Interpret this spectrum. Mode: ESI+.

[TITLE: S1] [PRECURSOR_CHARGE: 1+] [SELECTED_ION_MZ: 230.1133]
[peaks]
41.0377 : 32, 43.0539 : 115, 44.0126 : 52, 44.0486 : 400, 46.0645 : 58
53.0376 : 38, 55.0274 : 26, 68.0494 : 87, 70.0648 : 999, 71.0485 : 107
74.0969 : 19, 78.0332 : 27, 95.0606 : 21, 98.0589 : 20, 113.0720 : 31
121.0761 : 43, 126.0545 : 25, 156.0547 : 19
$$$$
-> Likely formula C9H15N3O4 ([M+H]+, ion C9H16N3O4+). (p = 0.83). Observed at 78 s.
Peaks:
43.0539 C3H7+ loss of C6H9N3O4
44.0126 CH2NO+ loss of C8H14N2O3
44.0486 C2H6N+ loss of C7H10N2O4
46.0645 C2H8N+ loss of C7H8N2O4
68.0494 C4H6N+ loss of C5H10N2O4
70.0648 C4H8N+ loss of C5H8N2O4
71.0485 C4H7O+ loss of C5H9N3O3
121.0761 C7H9N2+ loss of C2H7NO4

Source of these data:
Organism or sample type: Penicillium atrosanguineum
MS platform: 6545 Q-TOF LC/MS
Preparation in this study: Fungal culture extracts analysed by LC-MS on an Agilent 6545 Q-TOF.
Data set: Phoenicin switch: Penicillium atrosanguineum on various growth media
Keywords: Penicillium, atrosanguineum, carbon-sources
